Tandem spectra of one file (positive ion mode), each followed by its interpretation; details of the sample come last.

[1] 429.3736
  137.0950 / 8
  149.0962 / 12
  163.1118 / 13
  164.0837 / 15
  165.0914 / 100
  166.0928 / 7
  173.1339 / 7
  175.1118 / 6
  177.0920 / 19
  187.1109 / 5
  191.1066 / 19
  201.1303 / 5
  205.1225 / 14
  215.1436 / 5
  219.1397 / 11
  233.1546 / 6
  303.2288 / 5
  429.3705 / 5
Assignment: Composition C29H49O2+; not identified further. Likely class: Prenol lipids. Retention 894 s.
Possible structures (probability): 0.12 Cc1c(C)c2c(c(C)c1O)C=CC(C)(CCCC(C)CCCC(C)CCCC(C)C)O2 as [M+H]+; 0.09 Tocopherylquinone, CC1=C(C)C(=O)C(CCC(C)(O)CCCC(C)CCCC(C)CCCC(C)C)=C(C)C1=O as [M+H-H2O]+; 0.04 Cc1c(C)c2c(c(C)c1O)CCC(C)(CCCC(C)CCCC(C)CCCC(C)(C)O)O2 as [M+H-H2O]+; 0.03 13-hydroxy-alpha-tocopherol, Cc1c(C)c2c(c(C)c1O)CCC(C)(CCCC(C)CCCC(C)CCCC(C)CO)O2 as [M+H-H2O]+; 0.72 other
Peak assignments: 429.3705: C29H49O2+ (precursor); 233.1546: C15H21O2+; 219.1397: C14H19O2+; 215.1436: C15H19O+; 205.1225: C13H17O2+; 191.1066: C12H15O2+; 187.1109: C13H15O+; 177.0920: C11H13O2+; 175.1118: C12H15O+; 173.1339: C13H17+; 165.0914: C10H13O2+; 163.1118: C11H15O+; 149.0962: C10H13O+

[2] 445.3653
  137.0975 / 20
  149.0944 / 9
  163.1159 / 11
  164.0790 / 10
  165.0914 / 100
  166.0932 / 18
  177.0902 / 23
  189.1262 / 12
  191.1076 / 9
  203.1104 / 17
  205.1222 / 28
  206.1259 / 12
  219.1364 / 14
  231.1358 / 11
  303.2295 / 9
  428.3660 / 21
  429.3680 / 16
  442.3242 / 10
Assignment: Composition C29H49O3+; not identified further. Retention 788 s.
Peak assignments: 205.1222: C13H17O2+; 191.1076: C12H15O2+; 177.0902: C11H13O2+; 165.0914: C10H13O2+; 137.0975: C9H13O+

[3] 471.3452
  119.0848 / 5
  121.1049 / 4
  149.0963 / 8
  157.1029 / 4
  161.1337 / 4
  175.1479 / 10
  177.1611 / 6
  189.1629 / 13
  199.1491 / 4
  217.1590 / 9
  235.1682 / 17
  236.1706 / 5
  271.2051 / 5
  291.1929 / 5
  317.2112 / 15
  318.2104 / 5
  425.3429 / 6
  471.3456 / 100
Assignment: [M+H]+ of C30H46O4. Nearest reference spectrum enoxolone, CC1(C(=O)O)CCC2(C)CCC3(C)C(=CC(=O)C4C5(C)CCC(O)C(C)(C)C5CCC43C)C2C1; the fit is partial, so an isomer is as likely. Alternative with the same formula: CC1(C(=O)O)CCC2(C)CCC3(C)C(=C2C1)CC(=O)C1C2(C)CCC(O)C(C)(C)C2CCC13C. Retention 589 s.
Peak assignments: 471.3456: C30H47O4+ (precursor); 425.3429: C29H45O2+; 317.2112: C20H29O3+; 271.2051: C19H27O+; 235.1682: C15H23O2+; 217.1590: C15H21O+; 199.1491: C15H19+; 189.1629: C14H21+; 175.1479: C13H19+; 161.1337: C12H17+; 149.0963: C10H13O+; 119.0848: C9H11+

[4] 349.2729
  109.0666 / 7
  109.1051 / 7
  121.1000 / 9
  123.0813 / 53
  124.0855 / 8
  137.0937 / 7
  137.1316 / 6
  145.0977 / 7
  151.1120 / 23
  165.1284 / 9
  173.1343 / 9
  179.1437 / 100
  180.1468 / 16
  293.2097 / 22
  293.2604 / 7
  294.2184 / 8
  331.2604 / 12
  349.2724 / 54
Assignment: Composition C22H37O3+; not identified further. Retention 720 s.
Peak assignments: 349.2724: C22H37O3+ (precursor); 293.2097: C18H29O3+; 179.1437: C12H19O+; 165.1284: C11H17O+; 151.1120: C10H15O+; 137.1316: C10H17+; 123.0813: C8H11O+

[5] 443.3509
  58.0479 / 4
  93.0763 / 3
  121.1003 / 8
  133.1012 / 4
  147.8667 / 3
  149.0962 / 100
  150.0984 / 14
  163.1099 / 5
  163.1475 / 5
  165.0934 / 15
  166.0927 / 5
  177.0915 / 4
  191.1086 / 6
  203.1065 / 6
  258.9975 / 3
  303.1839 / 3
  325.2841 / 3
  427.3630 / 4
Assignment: Composition C29H47O3+; not identified further. Retention 729 s.
Peak assignments: 203.1065: C13H15O2+; 191.1086: C12H15O2+; 177.0915: C11H13O2+; 163.1475: C12H19+; 149.0962: C10H13O+; 121.1003: C9H13+

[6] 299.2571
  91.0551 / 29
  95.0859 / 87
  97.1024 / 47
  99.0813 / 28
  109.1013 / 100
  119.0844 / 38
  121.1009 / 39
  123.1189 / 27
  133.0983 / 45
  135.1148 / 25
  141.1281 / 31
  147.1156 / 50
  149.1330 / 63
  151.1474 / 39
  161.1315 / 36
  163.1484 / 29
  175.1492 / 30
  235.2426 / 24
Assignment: Composition C18H35O3+; not identified further. Retention 632 s.
Peak assignments: 235.2426: C17H31+; 163.1484: C12H19+; 161.1315: C12H17+; 151.1474: C11H19+; 149.1330: C11H17+; 141.1281: C9H17O+; 121.1009: C9H13+; 109.1013: C8H13+; 99.0813: C6H11O+; 97.1024: C7H13+; 95.0859: C7H11+; 91.0551: C7H7+

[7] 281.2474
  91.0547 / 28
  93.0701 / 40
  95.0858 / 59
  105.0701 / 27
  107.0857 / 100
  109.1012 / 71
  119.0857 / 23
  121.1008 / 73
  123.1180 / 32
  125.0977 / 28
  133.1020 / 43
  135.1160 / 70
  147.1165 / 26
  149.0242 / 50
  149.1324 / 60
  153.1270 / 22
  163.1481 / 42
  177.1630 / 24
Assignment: Tentative composition C18H33O2+. Retention 640 s.
Peak assignments: 177.1630: C13H21+; 163.1481: C12H19+; 153.1270: C10H17O+; 149.1324: C11H17+; 147.1165: C11H15+; 135.1160: C10H15+; 133.1020: C10H13+; 123.1180: C9H15+; 121.1008: C9H13+; 119.0857: C9H11+; 109.1012: C8H13+; 107.0857: C8H11+; 105.0701: C8H9+; 95.0858: C7H11+; 93.0701: C7H9+; 91.0547: C7H7+

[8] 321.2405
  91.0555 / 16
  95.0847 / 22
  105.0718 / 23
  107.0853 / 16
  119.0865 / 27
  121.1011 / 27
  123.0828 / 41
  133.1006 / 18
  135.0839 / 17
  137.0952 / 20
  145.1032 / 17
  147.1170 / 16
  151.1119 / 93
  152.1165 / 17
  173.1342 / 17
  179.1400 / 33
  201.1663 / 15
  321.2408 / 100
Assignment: Composition C20H33O3+; not identified further. Retention 662 s.
Possible structures for C20H32O3 [M+H]+ (probability): 0.07 6-Oxocativic acid, CC1=CC(=O)C2C(C)(C)CCCC2(C)C1CCC(C)CC(=O)O; 0.05 Isocupressic acid, C=C1CCC2C(C)(C(=O)O)CCCC2(C)C1CCC(C)=CCO; 0.04 CC1(O)CC23CCC4C(C)(C(=O)O)CCCC4(C)C2CCC1C3; 0.84 other
Peak assignments: 321.2408: C20H33O3+ (precursor); 173.1342: C13H17+; 151.1119: C10H15O+; 147.1170: C11H15+; 137.0952: C9H13O+; 133.1006: C10H13+; 121.1011: C9H13+; 119.0865: C9H11+; 107.0853: C8H11+; 95.0847: C7H11+; 91.0555: C7H7+

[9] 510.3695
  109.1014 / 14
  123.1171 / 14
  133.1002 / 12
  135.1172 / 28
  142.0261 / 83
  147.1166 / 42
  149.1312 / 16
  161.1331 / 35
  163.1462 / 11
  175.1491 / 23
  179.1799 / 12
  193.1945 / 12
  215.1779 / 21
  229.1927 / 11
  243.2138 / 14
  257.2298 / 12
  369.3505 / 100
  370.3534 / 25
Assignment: [M+H]+ of C29H52NO4P; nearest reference CC(C)CCCC(C)C1CCC2C3CC=C4CC(OP(=O)(O)OCCN)CCC4(C)C3CCC12C, or a close isomer. Retention 662 s.
Peak assignments: 369.3505: C27H45+; 179.1799: C13H23+; 175.1491: C13H19+; 161.1331: C12H17+; 147.1166: C11H15+; 142.0261: C2H9NO4P+; 135.1172: C10H15+; 133.1002: C10H13+; 123.1171: C9H15+; 109.1014: C8H13+

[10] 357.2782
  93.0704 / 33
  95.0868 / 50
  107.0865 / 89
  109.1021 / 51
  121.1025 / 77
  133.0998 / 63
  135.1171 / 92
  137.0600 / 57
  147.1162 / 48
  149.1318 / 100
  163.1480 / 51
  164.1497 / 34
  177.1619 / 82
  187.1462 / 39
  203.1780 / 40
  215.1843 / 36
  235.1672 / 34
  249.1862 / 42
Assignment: Composition C24H37O2+; not identified further. Likely class: Steroids and steroid derivatives. Possibly formed in the source. Retention 612 s.
Peak assignments: 249.1862: C16H25O2+; 163.1480: C12H19+; 149.1318: C11H17+; 147.1162: C11H15+; 137.0600: C8H9O2+; 135.1171: C10H15+; 121.1025: C9H13+; 109.1021: C8H13+; 107.0865: C8H11+; 95.0868: C7H11+; 93.0704: C7H9+

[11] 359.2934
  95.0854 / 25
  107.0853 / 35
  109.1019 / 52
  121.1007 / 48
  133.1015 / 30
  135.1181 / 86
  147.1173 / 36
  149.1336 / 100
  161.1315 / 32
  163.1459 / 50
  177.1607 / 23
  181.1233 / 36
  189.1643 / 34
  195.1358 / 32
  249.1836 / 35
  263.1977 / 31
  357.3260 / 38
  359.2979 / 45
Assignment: Composition C24H39O2+; not identified further. Retention 618 s.
Peak assignments: 359.2979: C24H39O2+ (precursor); 249.1836: C16H25O2+; 189.1643: C14H21+; 181.1233: C11H17O2+; 161.1315: C12H17+; 149.1336: C11H17+; 147.1173: C11H15+; 135.1181: C10H15+; 133.1015: C10H13+; 121.1007: C9H13+; 109.1019: C8H13+; 107.0853: C8H11+; 95.0854: C7H11+

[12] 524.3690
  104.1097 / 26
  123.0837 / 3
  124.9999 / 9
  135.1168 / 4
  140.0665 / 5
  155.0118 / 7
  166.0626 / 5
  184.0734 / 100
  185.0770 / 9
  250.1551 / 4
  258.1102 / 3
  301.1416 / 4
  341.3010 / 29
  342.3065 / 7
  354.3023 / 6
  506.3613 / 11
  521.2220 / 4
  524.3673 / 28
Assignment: [M+H]+ of C26H54NO7P. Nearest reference: LPC 18:0; the fit is partial. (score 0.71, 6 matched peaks). Retention 609 s.
Peak assignments: 524.3673: C26H55NO7P+ (precursor); 506.3613: C26H53NO6P+; 258.1102: C8H21NO6P+; 184.0734: C5H15NO4P+; 166.0626: C5H13NO3P+; 124.9999: C2H6O4P+

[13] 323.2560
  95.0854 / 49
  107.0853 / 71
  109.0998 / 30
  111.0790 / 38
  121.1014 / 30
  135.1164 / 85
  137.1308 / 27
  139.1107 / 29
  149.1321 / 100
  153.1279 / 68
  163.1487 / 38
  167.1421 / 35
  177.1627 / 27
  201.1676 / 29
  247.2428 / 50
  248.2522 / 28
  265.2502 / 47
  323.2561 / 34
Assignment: Composition C20H35O3+; not identified further. Retention 620 s.
Peak assignments: 323.2561: C20H35O3+ (precursor); 247.2428: C18H31+; 167.1421: C11H19O+; 163.1487: C12H19+; 153.1279: C10H17O+; 149.1321: C11H17+; 139.1107: C9H15O+; 135.1164: C10H15+; 121.1014: C9H13+; 107.0853: C8H11+; 95.0854: C7H11+

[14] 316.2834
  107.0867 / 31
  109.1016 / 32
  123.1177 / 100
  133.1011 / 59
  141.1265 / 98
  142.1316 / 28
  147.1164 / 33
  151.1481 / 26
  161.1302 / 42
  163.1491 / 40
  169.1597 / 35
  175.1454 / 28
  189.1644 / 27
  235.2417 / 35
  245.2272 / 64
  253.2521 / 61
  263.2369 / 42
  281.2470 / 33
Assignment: Ion C18H38NO3+, likely [M+NH4]+ of C18H34O3; structure open. Retention 648 s.
Possible structures for C18H34O3 [M+NH4]+ (probability): 0.48 10-Oxooctadecanoic acid, CCCCCCCCC(=O)CCCCCCCCC(=O)O; 0.03 9-Oxooctadecanoic acid, CCCCCCCCCC(=O)CCCCCCCC(=O)O; 0.49 other
Peak assignments: 281.2470: C18H33O2+; 263.2369: C18H31O+; 253.2521: C17H33O+; 245.2272: C18H29+; 235.2417: C17H31+; 169.1597: C11H21O+; 163.1491: C12H19+; 151.1481: C11H19+; 147.1164: C11H15+; 141.1265: C9H17O+; 133.1011: C10H13+; 123.1177: C9H15+; 109.1016: C8H13+; 107.0867: C8H11+

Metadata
Source: Homo sapiens
Acquired on: maXis
Study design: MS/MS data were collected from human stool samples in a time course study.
Material: stool
Method: maXis instrument, MS/MS
Project: Human Stool Study from Human Stool
